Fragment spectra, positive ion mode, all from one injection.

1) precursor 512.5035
Dominant, 50-100%:
494.492 [C32H64NO2+ (loss of H2O)], 512.503
Intermediate, 10-50%:
242.247 [C15H32NO+], 252.268 [C17H34N+], 270.279 [C17H36NO+], 288.290, 495.499
Minor, 0-10%:
95.086, 109.100, 240.270, 253.269, 271.282, 476.478 [C32H62NO+ (loss of 2 H2O)], 477.490
Assignment: Ion C32H66NO3+, likely [M+H]+ of C32H65NO3; structure open. Likely class: Sphingolipids. Confidence 0.99. Eluted at 9.4 min.

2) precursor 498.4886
Dominant, 50-100%:
480.477 [C31H62NO2+ (loss of H2O)], 498.488 [C31H64NO3+ precursor]
Intermediate, 10-50%:
98.983, 203.126, 238.250, 242.246 [C15H32NO+], 256.263 [C16H34NO+], 270.280, 274.269, 435.358, 481.484
Minor, 0-10%:
228.235, 288.286, 495.566
Assignment: Ion C31H64NO3+, likely [M+H]+ of C31H63NO3; structure open. Likely class: Sphingolipids. Confidence 0.94. Eluted at 9.2 min.

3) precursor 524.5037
Dominant, 50-100%:
264.267 [C18H34N+], 506.497
Intermediate, 10-50%:
81.069 [C6H9+], 87.060, 252.266 [C17H34N+], 265.274, 282.279 [C18H36NO+], 480.514 [C32H66NO+ (loss of CO2)], 507.501, 508.519, 522.420, 522.596
Minor, 0-10%:
83.085 [C6H11+], 108.090
Assignment: Lipid: Cer 18:1;O2/15:0 (C33H65NO3, [M+H]+). Double-bond positions are not determined. Eluted at 9.5 min.

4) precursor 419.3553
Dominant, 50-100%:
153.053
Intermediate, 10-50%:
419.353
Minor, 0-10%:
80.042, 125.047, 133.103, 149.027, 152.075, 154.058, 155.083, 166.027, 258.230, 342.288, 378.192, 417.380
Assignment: No annotation. Eluted at 9.0 min.

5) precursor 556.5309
Dominant, 50-100%:
556.531 [C34H70NO4+ precursor]
Intermediate, 10-50%:
252.266 [C17H34N+], 270.278 [C17H36NO+], 520.506 [C34H66NO2+ (loss of 2 H2O)], 538.518 [C34H68NO3+ (loss of H2O)], 539.520
Minor, 0-10%:
109.101 [C8H13+], 124.085, 227.201, 268.258, 271.281, 521.515, 554.421, 554.517
Assignment: Ion C34H70NO4+, likely [M+H]+ of C34H69NO4; structure open. Likely class: Sphingolipids. Confidence 0.95. Eluted at 9.3 min.

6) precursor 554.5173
Dominant, 50-100%:
264.268 [C18H34N+], 536.502 [C34H66NO3+ (loss of H2O)]
Intermediate, 10-50%:
87.044 [C4H7O2+], 118.088, 133.085, 265.273, 282.283, 312.249, 506.493 [C33H64NO2+ (loss of CH4O2)], 518.492 [C34H64NO2+ (loss of 2 H2O)], 519.495, 537.508, 538.532, 552.433
Assignment: Ion C34H68NO4+, likely [M+H]+ of C34H67NO4; structure open. Likely class: Organooxygen compounds. Confidence 0.93. Eluted at 9.5 min.

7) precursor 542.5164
Dominant, 50-100%:
542.514 [C33H68NO4+ precursor]
Intermediate, 10-50%:
252.268 [C17H34N+], 270.278 [C17H36NO+], 506.491 [C33H64NO2+ (loss of 2 H2O)], 524.504 [C33H66NO3+ (loss of H2O)], 525.507
Minor, 0-10%:
240.273, 253.271, 288.290, 522.485, 526.511, 540.431, 540.498, 540.539
Assignment: Ion C33H68NO4+, likely [M+H]+ of C33H67NO4; structure open. Likely class: Sphingolipids. Confidence 0.94. Eluted at 9.2 min.

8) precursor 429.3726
Dominant, 50-100%:
165.090 [C10H13O2+], 429.371 [C29H49O2+ precursor]
Intermediate, 10-50%:
163.111 [C11H15O+], 177.090 [C11H13O2+]
Minor, 0-10%:
137.095 [C9H13O+], 167.069, 189.127 [C13H17O+], 191.107, 205.116, 219.136 [C14H19O2+], 233.157, 401.342, 427.305, 427.346
Assignment: Composition C29H49O2+; not identified further. Confidence 0.99. Eluted at 9.3 min.

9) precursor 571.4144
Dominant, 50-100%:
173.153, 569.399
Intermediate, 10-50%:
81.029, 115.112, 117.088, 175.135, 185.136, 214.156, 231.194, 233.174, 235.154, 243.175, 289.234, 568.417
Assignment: No annotation. Eluted at 8.6 min.

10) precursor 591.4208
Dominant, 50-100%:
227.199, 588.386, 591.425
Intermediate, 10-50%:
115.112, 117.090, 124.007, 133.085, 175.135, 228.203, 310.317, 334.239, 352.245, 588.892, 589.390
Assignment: No annotation. Eluted at 8.6 min.

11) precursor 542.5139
Dominant, 50-100%:
524.504 [C33H66NO3+ (loss of H2O)], 542.514 [C33H68NO4+ precursor]
Intermediate, 10-50%:
252.268 [C17H34N+], 270.279 [C17H36NO+], 272.256 [C16H34NO2+], 525.505
Minor, 0-10%:
95.085, 240.268 [C16H34N+], 253.271, 271.280, 288.288, 506.491 [C33H64NO2+ (loss of 2 H2O)], 507.493, 526.512
Assignment: Ion C33H68NO4+, likely [M+H]+ of C33H67NO4; structure open. Likely class: Sphingolipids. Confidence 1.00. Eluted at 9.4 min.

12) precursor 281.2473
Dominant, 50-100%:
141.126 [C9H17O+ (loss of C9H16O)]
Intermediate, 10-50%:
81.069 [C6H9+], 83.085 [C6H11+ (loss of C12H22O2)], 95.085 [C7H11+ (loss of C11H22O2)], 97.100 [C7H13+ (loss of C11H20O2)], 107.084, 111.116 [C8H15+ (loss of C10H18O2)], 123.115 [C9H15+ (loss of C9H18O2)], 125.131 [C9H17+ (loss of C9H16O2)], 137.096 [C9H13O+ (loss of C9H20O)], 142.130, 245.227, 253.252 [C17H33O+ (loss of CO)], 281.247 [C18H33O2+ precursor]
Assignment: Composition C18H33O2+; not identified further. Confidence 1.00. Eluted at 6.7 min.

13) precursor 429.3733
Dominant, 50-100%:
429.373 [C29H49O2+ precursor]
Intermediate, 10-50%:
165.091 [C10H13O2+], 427.302
Minor, 0-10%:
83.085 [C6H11+], 149.094 [C10H13O+], 164.085, 166.094, 177.090 [C11H13O2+], 190.098, 191.105 [C12H15O2+], 205.122 [C13H17O2+], 219.139, 275.200 [C18H27O2+ (loss of C11H22)], 411.356
Assignment: Composition C29H49O2+; not identified further. Confidence 0.99. Eluted at 9.7 min.

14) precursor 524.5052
Dominant, 50-100%:
264.268 [C18H34N+], 506.495
Intermediate, 10-50%:
265.272, 282.279 [C18H36NO+], 507.497, 522.598
Minor, 0-10%:
227.201, 236.239, 252.268 [C17H34N+], 283.183, 480.516, 488.479 [C33H62NO+ (loss of 2 H2O)], 506.438, 524.502 [C33H66NO3+ precursor]
Assignment: Lipid: Cer 18:1;O2/15:0 (C33H65NO3, [M+H]+). Eluted at 9.5 min.

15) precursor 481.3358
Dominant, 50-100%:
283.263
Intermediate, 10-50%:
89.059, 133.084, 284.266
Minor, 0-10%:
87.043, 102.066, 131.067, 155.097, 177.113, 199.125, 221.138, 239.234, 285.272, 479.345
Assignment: No annotation. Eluted at 7.4 min.

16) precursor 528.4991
Dominant, 50-100%:
510.487 [C32H64NO3+ (loss of H2O)], 528.500 [C32H66NO4+ precursor]
Intermediate, 10-50%:
238.252 [C16H32N+], 256.263 [C16H34NO+], 511.495
Minor, 0-10%:
95.083, 226.253 [C15H32N+], 227.203, 257.262, 272.253, 274.274 [C16H36NO2+], 492.478 [C32H62NO2+ (loss of 2 H2O)], 512.500, 525.413
Assignment: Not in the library, but it fragments like Cer 34:0;O3 offset by -28.0313 = -C2H4. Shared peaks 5, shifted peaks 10. So [M+H]+ of C32H65NO4. Reads as C2H4 fewer (chain two carbons shorter). The scaffold is a hypothesis. Eluted at 9.2 min.

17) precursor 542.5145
Dominant, 50-100%:
524.502 [C33H66NO3+ (loss of H2O)], 542.516 [C33H68NO4+ precursor]
Intermediate, 10-50%:
240.271, 252.268 [C17H34N+], 270.277 [C17H36NO+], 506.493 [C33H64NO2+ (loss of 2 H2O)], 525.509
Minor, 0-10%:
109.100 [C8H13+], 227.200 [C14H27O2+], 254.253, 271.281, 284.291, 507.505, 539.425
Assignment: Ion C33H68NO4+, likely [M+H]+ of C33H67NO4; structure open. Likely class: Sphingolipids. Confidence 0.93. Eluted at 9.2 min.

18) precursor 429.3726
Dominant, 50-100%:
165.090 [C10H13O2+], 429.372 [C29H49O2+ precursor]
Minor, 0-10%:
151.075 [C9H11O2+], 163.111 [C11H15O+], 167.070, 175.116, 177.090 [C11H13O2+], 191.106 [C12H15O2+], 205.122 [C13H17O2+], 219.142, 233.150, 411.356, 427.304, 427.358
Assignment: Composition C29H49O2+; not identified further. Confidence 0.99. Eluted at 9.3 min.

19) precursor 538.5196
Dominant, 50-100%:
264.268 [C18H34N+], 520.509 [C34H66NO2+ (loss of H2O)]
Intermediate, 10-50%:
252.268 [C17H34N+], 265.272, 282.281, 521.513
Minor, 0-10%:
253.272, 270.281, 444.366, 502.497 [C34H64NO+ (loss of 2 H2O)], 520.412, 522.515, 536.443, 538.523 [C34H68NO3+ precursor]
Assignment: Cer 18:1;O2/16:0, C34H67NO3, [M+H]+ (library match). Class: ceramide. Eluted at 9.9 min.

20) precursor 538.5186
Dominant, 50-100%:
264.268 [C18H34N+], 520.509 [C34H66NO2+ (loss of H2O)]
Intermediate, 10-50%:
252.266 [C17H34N+], 265.270, 282.277 [C18H36NO+], 521.512, 538.518 [C34H68NO3+ precursor]
Minor, 0-10%:
266.277, 444.382, 502.499 [C34H64NO+ (loss of 2 H2O)], 520.386, 522.517, 536.438, 536.579
Assignment: Level 3: Cer 18:1;O2/16:0 | C34H67NO3 | [M+H]+. Eluted at 9.9 min.

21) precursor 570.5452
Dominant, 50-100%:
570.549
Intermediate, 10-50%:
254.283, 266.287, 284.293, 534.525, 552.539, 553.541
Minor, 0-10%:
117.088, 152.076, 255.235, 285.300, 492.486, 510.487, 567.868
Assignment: No confident match or formula. Eluted at 9.6 min.

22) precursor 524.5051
Dominant, 50-100%:
264.269 [C18H34N+]
Intermediate, 10-50%:
252.267 [C17H34N+], 265.273, 506.494 [C33H64NO2+ (loss of H2O)], 507.490, 522.602
Minor, 0-10%:
170.928, 250.253 [C17H32N+], 256.266, 265.237, 282.276 [C18H36NO+], 506.441, 508.496, 522.647
Assignment: Cer 18:1;O2/15:0, C33H65NO3, [M+H]+; ceramide by its class-specific fragments. Eluted at 9.5 min.

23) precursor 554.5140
Dominant, 50-100%:
264.269 [C18H34N+], 536.504 [C34H66NO3+ (loss of H2O)]
Intermediate, 10-50%:
252.267 [C17H34N+], 265.273, 282.280, 518.489 [C34H64NO2+ (loss of 2 H2O)], 519.498, 537.507, 538.514
Minor, 0-10%:
85.099, 135.113, 237.216, 253.270, 551.484
Assignment: Ion C34H68NO4+, likely [M+H]+ of C34H67NO4; structure open. Likely class: Organooxygen compounds. Confidence 0.95. Eluted at 9.5 min.

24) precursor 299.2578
Dominant, 50-100%:
299.258 [C18H35O3+ precursor]
Intermediate, 10-50%:
141.127 [C9H17O+ (loss of C9H18O2)], 253.251 [C17H33O+ (loss of CH2O2)], 263.236 [C18H31O+ (loss of 2 H2O)], 281.248 [C18H33O2+ (loss of H2O)]
Minor, 0-10%:
81.069 [C6H9+], 83.084 [C6H11+], 95.084 [C7H11+], 97.100 [C7H13+], 109.101 [C8H13+ (loss of C10H22O3)], 111.116 [C8H15+ (loss of C10H20O3)], 123.116 [C9H15+ (loss of C9H20O3)], 125.131 [C9H17+ (loss of C9H18O3)], 245.226 [C18H29+ (loss of 3 H2O)]
Assignment: Composition C18H35O3+; not identified further. Likely class: Fatty Acyls. Confidence 1.00. Eluted at 6.6 min.

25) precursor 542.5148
Dominant, 50-100%:
524.504 [C33H66NO3+ (loss of H2O)], 542.515 [C33H68NO4+ precursor]
Intermediate, 10-50%:
252.269 [C17H34N+], 270.279 [C17H36NO+], 525.507
Minor, 0-10%:
95.084, 240.269, 253.271, 254.249, 271.283, 272.256 [C16H34NO2+], 506.494 [C33H64NO2+ (loss of 2 H2O)], 507.503, 526.512
Assignment: Ion C33H68NO4+, likely [M+H]+ of C33H67NO4; structure open. Likely class: Sphingolipids. Confidence 1.00. Eluted at 9.4 min.

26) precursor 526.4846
Dominant, 50-100%:
224.238, 236.236 [C16H30N+], 508.470 [C32H62NO3+ (loss of H2O)]
Intermediate, 10-50%:
89.056, 233.176 [C15H23NO+•], 254.247 [C16H32NO+], 345.359, 472.300, 479.470, 490.473, 509.480, 523.466, 523.594, 524.475
Assignment: Composition C32H64NO4+; not identified further. Likely class: Sphingolipids. Confidence 0.94. Eluted at 9.0 min.

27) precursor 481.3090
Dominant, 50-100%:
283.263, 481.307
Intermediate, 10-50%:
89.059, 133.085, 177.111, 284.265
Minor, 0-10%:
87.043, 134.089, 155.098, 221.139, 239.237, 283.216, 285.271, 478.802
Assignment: Unknown. Eluted at 7.4 min.

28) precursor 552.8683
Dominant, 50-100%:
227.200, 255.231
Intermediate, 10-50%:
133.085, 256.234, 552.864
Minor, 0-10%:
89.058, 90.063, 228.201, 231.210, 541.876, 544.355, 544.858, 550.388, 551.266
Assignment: Not annotated. Eluted at 6.7 min.

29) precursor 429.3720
Dominant, 50-100%:
429.373 [C29H49O2+ precursor]
Intermediate, 10-50%:
165.091 [C10H13O2+], 166.095, 427.302
Minor, 0-10%:
135.082, 149.096 [C10H13O+], 163.110 [C11H15O+], 167.068, 188.120, 191.107 [C12H15O2+], 203.103, 205.122 [C13H17O2+], 219.133, 247.159
Assignment: Composition C29H49O2+; not identified further. Confidence 0.98. Eluted at 9.1 min.

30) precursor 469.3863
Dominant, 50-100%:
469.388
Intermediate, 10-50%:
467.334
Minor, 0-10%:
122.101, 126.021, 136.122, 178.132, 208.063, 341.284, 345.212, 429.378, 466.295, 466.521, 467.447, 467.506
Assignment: No annotation. Eluted at 8.5 min.

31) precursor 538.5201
Dominant, 50-100%:
264.268 [C18H34N+], 520.509 [C34H66NO2+ (loss of H2O)]
Intermediate, 10-50%:
252.272, 265.271, 282.279 [C18H36NO+], 521.509
Minor, 0-10%:
121.101, 253.273, 268.262, 490.497, 502.497 [C34H64NO+ (loss of 2 H2O)], 522.515, 536.430, 538.520 [C34H68NO3+ precursor]
Assignment: Cer 18:1;O2/16:0, C34H67NO3, [M+H]+; ceramide by its class-specific fragments. Eluted at 9.9 min.

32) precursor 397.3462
Dominant, 50-100%:
397.347 [C28H45O+ precursor]
Intermediate, 10-50%:
97.064 [C6H9O+], 109.065 [C7H9O+]
Minor, 0-10%:
83.086 [C6H11+], 95.084 [C7H11+], 98.069, 110.066, 125.131 [C9H17+], 207.176, 212.098, 255.203, 256.266, 327.269, 395.325
Assignment: Composition C28H45O+; not identified further. Likely class: Steroids and steroid derivatives. Confidence 0.96. Eluted at 9.4 min.
Structure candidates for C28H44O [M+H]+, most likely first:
0.16 CC(C)=C(C)CCC(C)C1CCC2C3CCC4=CC(=O)CCC4(C)C3CCC12C
0.12 C=CC(C)CCCC(C)C1CCC2C3CCC4=CC(=O)CCC4(C)C3CCC12C
0.11 CC(C)C(C)C=CC(C)C1CCC2C3CCC4=CC(=O)CCC4(C)C3CCC12C
0.08 C=C(C)C(C)CCC(C)C1CCC2C3CCC4=CC(=O)CCC4(C)C3CCC12C
0.04 Ergosta-4,24(28)-dien-3-one, C=C(CCC(C)C1CCC2C3CCC4=CC(=O)CCC4(C)C3CCC12C)C(C)C
0.49 not listed

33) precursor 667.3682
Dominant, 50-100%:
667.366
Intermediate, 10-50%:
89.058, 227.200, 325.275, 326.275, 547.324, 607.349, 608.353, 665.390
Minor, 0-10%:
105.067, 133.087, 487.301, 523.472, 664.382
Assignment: No confident match or formula. Eluted at 6.7 min.

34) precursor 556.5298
Dominant, 50-100%:
556.530 [C34H70NO4+ precursor]
Intermediate, 10-50%:
270.278 [C17H36NO+], 538.517 [C34H68NO3+ (loss of H2O)], 539.524
Minor, 0-10%:
124.088, 227.201 [C14H27O2+], 252.271, 268.262 [C17H34NO+], 271.283, 520.497, 536.519, 540.527, 554.425, 554.524
Assignment: Ion C34H70NO4+, likely [M+H]+ of C34H69NO4; structure open. Likely class: Sphingolipids. Confidence 0.94. Eluted at 9.3 min.

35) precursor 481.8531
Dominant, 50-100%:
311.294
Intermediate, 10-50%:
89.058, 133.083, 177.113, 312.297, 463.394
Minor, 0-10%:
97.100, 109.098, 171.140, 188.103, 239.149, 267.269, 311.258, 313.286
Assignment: Not annotated. Eluted at 7.9 min.

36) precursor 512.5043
Dominant, 50-100%:
494.493 [C32H64NO2+ (loss of H2O)], 512.503 [C32H66NO3+ precursor]
Intermediate, 10-50%:
242.248 [C15H32NO+], 252.269, 270.277 [C17H36NO+], 271.283, 495.495
Minor, 0-10%:
95.086 [C7H11+], 243.251, 253.268, 288.289 [C17H38NO2+], 476.485, 477.486, 496.503
Assignment: Ion C32H66NO3+, likely [M+H]+ of C32H65NO3; structure open. Likely class: Sphingolipids. Confidence 1.00. Eluted at 9.4 min.

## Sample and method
Species: Homo sapiens
Acquired on: maXis
Study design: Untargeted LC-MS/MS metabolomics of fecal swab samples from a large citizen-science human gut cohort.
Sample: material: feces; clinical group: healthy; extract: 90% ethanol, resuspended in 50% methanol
Study: AmericanGut3K dataset
